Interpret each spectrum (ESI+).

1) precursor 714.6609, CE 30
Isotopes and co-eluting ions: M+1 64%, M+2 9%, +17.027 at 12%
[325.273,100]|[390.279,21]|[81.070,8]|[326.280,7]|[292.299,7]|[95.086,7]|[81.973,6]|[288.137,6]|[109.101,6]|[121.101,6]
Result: Level 4: C43H88NO6+. Retention 14.4 min.
Peak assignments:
- 325.273 C20H37O3+
- 292.299 C20H38N+
- 121.101 C9H13+
- 109.101 C8H13+
- 95.086 C7H11+
- 81.070 C6H9+

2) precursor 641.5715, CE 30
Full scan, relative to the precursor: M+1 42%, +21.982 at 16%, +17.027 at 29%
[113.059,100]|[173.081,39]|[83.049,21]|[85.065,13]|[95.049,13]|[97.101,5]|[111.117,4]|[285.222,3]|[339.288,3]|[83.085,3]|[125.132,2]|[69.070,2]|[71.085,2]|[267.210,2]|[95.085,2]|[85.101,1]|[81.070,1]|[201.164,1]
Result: Best ion formula, uncertain: C39H77O6+. Confidence 0.61. Retention 14.4 min.
Peak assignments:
- 173.081 C8H13O4+
- 113.059 C6H9O2+
- 97.101 C7H13+
- 95.049 C6H7O+
- 85.065 C5H9O+
- 83.049 C5H7O+

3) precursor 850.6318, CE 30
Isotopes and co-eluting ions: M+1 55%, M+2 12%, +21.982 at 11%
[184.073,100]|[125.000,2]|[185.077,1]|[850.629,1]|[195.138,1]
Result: C49H89NO8P+; most likely C49H88NO8P as [M+H]+. No structure assigned. Confidence 0.93. Retention 14.5 min.
Peak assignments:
- 850.629 C49H89NO8P+ (precursor)
- 184.073 C5H15NO4P+

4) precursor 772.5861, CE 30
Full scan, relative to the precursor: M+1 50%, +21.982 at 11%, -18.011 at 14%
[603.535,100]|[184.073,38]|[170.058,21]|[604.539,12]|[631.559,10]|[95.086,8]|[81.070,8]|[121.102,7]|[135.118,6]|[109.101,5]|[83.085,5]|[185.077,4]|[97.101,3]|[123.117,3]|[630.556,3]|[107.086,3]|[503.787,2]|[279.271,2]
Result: C43H83NO8P+; most likely C43H82NO8P as [M+H]+. No structure assigned. Likely class: Glycerophospholipids. Confidence 0.97. Retention 14.5 min.
Possible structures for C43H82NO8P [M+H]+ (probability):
- CCCCCCCCC=CCCCCCCCC(=O)OCC(COP(=O)(O)OCCN(C)C)OC(=O)CCCCCCCC=CCCCCCCCC 0.12
- not listed 0.88
Peak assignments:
- 603.535 C39H71O4+
- 184.073 C5H15NO4P+
- 170.058 C4H13NO4P+
- 121.102 C9H13+
- 109.101 C8H13+
- 95.086 C7H11+
- 83.085 C6H11+
- 81.070 C6H9+

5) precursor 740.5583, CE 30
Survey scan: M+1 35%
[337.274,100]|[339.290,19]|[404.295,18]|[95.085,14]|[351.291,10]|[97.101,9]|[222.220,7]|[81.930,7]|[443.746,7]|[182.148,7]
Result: Ion formula C42H79NO7P+; adduct and structure open. Confidence 0.99. Retention 14.5 min.
Peak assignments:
- 404.295 C28H38NO+
- 337.274 C21H37O3+
- 97.101 C7H13+
- 95.085 C7H11+

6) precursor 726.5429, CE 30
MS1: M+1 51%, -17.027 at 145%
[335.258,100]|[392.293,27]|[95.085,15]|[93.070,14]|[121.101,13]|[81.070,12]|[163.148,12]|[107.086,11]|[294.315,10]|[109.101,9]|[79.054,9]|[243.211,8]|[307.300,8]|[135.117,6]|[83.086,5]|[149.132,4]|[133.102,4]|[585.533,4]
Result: Ion formula C41H77NO7P+; adduct and structure open. Confidence 0.98. Retention 14.4 min.
Peak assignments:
- 392.293 C20H43NO4P+
- 335.258 C21H35O3+
- 294.315 C20H40N+
- 243.211 C18H27+
- 163.148 C12H19+
- 149.132 C11H17+
- 135.117 C10H15+
- 133.102 C10H13+
- 121.101 C9H13+
- 109.101 C8H13+
- 107.086 C8H11+
- 95.085 C7H11+
- 93.070 C7H9+
- 83.086 C6H11+
- 81.070 C6H9+
- 79.054 C6H7+

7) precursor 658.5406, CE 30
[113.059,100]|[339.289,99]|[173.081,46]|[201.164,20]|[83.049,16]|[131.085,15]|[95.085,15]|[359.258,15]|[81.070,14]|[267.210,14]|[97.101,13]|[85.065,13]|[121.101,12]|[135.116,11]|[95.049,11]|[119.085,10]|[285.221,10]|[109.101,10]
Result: Best ion formula, uncertain: C41H72NO5+. Retention 14.4 min.
Peak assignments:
- 359.258 C23H35O3+
- 339.289 C21H39O3+
- 285.221 C20H29O+
- 267.210 C20H27+
- 201.164 C15H21+
- 173.081 C8H13O4+
- 135.116 C10H15+
- 131.085 C10H11+
- 121.101 C9H13+
- 119.085 C9H11+
- 113.059 C6H9O2+
- 109.101 C8H13+
- 97.101 C7H13+
- 95.085 C7H11+
- 95.049 C6H7O+
- 85.065 C5H9O+
- 83.049 C5H7O+
- 81.070 C6H9+

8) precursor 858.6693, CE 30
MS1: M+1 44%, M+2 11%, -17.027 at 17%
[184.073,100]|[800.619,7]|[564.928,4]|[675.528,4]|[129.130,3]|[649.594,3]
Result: No confident match or formula. Retention 14.5 min.

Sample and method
Mass spectrometer: Thermo Orbitrap ID-X Tribrid
Study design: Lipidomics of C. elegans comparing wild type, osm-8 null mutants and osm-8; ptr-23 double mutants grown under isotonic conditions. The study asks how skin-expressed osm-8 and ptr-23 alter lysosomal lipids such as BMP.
Run type: pooled QC
Method: positive mode lipidomics, C18
Run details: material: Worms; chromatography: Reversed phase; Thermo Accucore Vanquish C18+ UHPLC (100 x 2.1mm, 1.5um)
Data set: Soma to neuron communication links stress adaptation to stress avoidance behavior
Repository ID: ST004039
